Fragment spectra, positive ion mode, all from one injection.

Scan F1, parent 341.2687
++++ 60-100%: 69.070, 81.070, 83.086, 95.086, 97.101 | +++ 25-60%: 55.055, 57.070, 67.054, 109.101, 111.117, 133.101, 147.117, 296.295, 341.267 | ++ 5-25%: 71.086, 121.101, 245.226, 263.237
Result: Composition C20H37O4+; not identified further. Likely class: Fatty Acyls. Elutes at 6.7 min.
Fragment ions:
  m/z 55.055 C4H7+
  m/z 57.070 C4H9+
  m/z 67.054 C5H7+
  m/z 69.070 C5H9+
  m/z 71.086 C5H11+
  m/z 81.070 C6H9+
  m/z 83.086 C6H11+
  m/z 95.086 C7H11+
  m/z 97.101 C7H13+
  m/z 109.101 C8H13+
  m/z 111.117 C8H15+
  m/z 133.101 C10H13+
  m/z 147.117 C11H15+
  m/z 245.226 C18H29+ (C2H8O4 lost)
  m/z 263.237 C18H31O+ (C2H6O3 lost)
  m/z 341.267 C20H37O4+ (precursor)

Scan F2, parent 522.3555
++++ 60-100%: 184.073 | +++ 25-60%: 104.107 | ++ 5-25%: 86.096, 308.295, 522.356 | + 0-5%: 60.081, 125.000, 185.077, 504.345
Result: Lipid: LPC 18:1 (C26H52NO7P, [M+H]+). Elutes at 6.7 min.
Fragment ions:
  m/z 86.096 C5H12N+
  m/z 104.107 C5H14NO+
  m/z 125.000 C2H6O4P+
  m/z 184.073 C5H15NO4P+
  m/z 308.295 C20H38NO+
  m/z 504.345 C26H51NO6P+ (H2O lost)
  m/z 522.356 C26H53NO7P+ (precursor)

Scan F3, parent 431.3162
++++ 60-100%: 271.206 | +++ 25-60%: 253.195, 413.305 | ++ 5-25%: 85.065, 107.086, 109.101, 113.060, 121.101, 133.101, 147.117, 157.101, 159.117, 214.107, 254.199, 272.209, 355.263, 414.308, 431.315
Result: Level 3: related to the [M+H]+ ion of diosgenin, CC1CCC2(OC1)OC1CC3C4CC=C5CC(O)CCC5(C)C4CCC3(C)C1C2C, with +O (+15.9949 Da). So [M+H]+ of C27H42O4. The scaffold is a hypothesis. Elutes at 6.6 min.
Fragment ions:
  m/z 107.086 C8H11+
  m/z 109.101 C8H13+
  m/z 133.101 C10H13+
  m/z 147.117 C11H15+
  m/z 157.101 C12H13+
  m/z 159.117 C12H15+
  m/z 253.195 C19H25+
  m/z 271.206 C19H27O+
  m/z 431.315 C27H43O4+ (precursor)

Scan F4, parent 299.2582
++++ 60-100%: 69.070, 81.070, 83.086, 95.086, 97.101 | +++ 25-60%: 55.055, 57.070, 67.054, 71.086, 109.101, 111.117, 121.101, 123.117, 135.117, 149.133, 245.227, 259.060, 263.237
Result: Composition C18H35O3+; not identified further. Elutes at 6.7 min.
Fragment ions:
  m/z 55.055 C4H7+
  m/z 57.070 C4H9+
  m/z 67.054 C5H7+
  m/z 69.070 C5H9+
  m/z 71.086 C5H11+
  m/z 81.070 C6H9+
  m/z 83.086 C6H11+
  m/z 95.086 C7H11+
  m/z 97.101 C7H13+
  m/z 109.101 C8H13+
  m/z 111.117 C8H15+
  m/z 123.117 C9H15+
  m/z 135.117 C10H15+
  m/z 149.133 C11H17+
  m/z 245.227 C18H29+ (3 H2O lost)
  m/z 263.237 C18H31O+ (2 H2O lost)

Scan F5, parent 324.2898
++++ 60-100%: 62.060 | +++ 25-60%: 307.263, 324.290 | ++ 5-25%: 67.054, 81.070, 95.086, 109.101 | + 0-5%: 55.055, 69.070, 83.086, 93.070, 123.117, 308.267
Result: Composition C20H38NO2+; not identified further. Likely class: Organonitrogen compounds. Elutes at 6.6 min.
Fragment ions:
  m/z 62.060 C2H8NO+
  m/z 67.054 C5H7+
  m/z 69.070 C5H9+
  m/z 81.070 C6H9+
  m/z 95.086 C7H11+
  m/z 109.101 C8H13+
  m/z 307.263 C20H35O2+ (NH3 lost)
  m/z 324.290 C20H38NO2+ (precursor)

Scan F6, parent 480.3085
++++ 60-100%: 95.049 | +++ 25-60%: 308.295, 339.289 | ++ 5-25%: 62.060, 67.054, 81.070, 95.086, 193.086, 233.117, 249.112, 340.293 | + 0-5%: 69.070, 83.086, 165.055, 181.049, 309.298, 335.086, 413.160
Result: Level 3: LPE 18:1 | C23H46NO7P | [M+H]+. Elutes at 6.6 min.
Fragment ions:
  m/z 62.060 C2H8NO+
  m/z 67.054 C5H7+
  m/z 69.070 C5H9+
  m/z 81.070 C6H9+
  m/z 83.086 C6H11+
  m/z 95.049 C6H7O+
  m/z 95.086 C7H11+
  m/z 165.055 C9H9O3+
  m/z 181.049 C9H9O4+
  m/z 193.086 C11H13O3+
  m/z 233.117 C14H17O3+
  m/z 249.112 C14H17O4+
  m/z 308.295 C20H38NO+
  m/z 339.289 C21H39O3+

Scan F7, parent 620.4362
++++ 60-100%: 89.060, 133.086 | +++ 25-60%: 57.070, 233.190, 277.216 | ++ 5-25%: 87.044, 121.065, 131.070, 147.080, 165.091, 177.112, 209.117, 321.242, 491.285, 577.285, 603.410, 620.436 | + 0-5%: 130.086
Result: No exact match. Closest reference: Nonoxynol-9, CCCCCCCCCc1ccc(OCCOCCOCCOCCOCCOCCOCCOCCOCCO)cc1 ([M+NH4]+ 634.4525), shifted by -14.0157 (-CH2). That gives C32H58O10 ([M+NH4]+). Most simply one CH2 fewer (demethylated form or lower homolog), position undetermined. The scaffold is a hypothesis. Elutes at 6.6 min.
Fragment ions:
  m/z 57.070 C4H9+
  m/z 87.044 C4H7O2+
  m/z 89.060 C4H9O2+
  m/z 121.065 C8H9O+
  m/z 131.070 C6H11O3+
  m/z 133.086 C6H13O3+
  m/z 147.080 C10H11O+
  m/z 165.091 C10H13O2+
  m/z 177.112 C8H17O4+
  m/z 209.117 C12H17O3+
  m/z 233.190 C16H25O+
  m/z 277.216 C18H29O2+
  m/z 321.242 C20H33O3+
  m/z 491.285 C24H43O10+
  m/z 603.410 C32H59O10+ (NH3 lost)
  m/z 620.436 C32H62NO10+ (precursor)

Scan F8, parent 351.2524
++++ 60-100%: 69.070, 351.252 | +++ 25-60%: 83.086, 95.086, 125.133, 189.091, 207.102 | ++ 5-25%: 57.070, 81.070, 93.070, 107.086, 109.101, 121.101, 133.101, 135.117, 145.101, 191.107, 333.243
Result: Composition C21H35O4+; not identified further. Elutes at 6.6 min.
Fragment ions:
  m/z 57.070 C4H9+
  m/z 69.070 C5H9+
  m/z 81.070 C6H9+
  m/z 83.086 C6H11+
  m/z 93.070 C7H9+
  m/z 95.086 C7H11+
  m/z 107.086 C8H11+
  m/z 109.101 C8H13+
  m/z 125.133 C9H17+
  m/z 133.101 C10H13+
  m/z 135.117 C10H15+
  m/z 145.101 C11H13+
  m/z 189.091 C12H13O2+
  m/z 191.107 C12H15O2+
  m/z 207.102 C12H15O3+
  m/z 333.243 C21H33O3+ (H2O lost)
  m/z 351.252 C21H35O4+ (precursor)

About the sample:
Organism: Alternaria
Acquired on: Q Exactive
Preparation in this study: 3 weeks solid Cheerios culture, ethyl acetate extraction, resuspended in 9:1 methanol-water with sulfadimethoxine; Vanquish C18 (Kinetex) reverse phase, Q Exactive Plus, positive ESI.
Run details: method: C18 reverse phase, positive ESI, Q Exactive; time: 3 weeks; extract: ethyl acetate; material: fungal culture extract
Study: Chemical and Genetic Fungal Diversity
Accession: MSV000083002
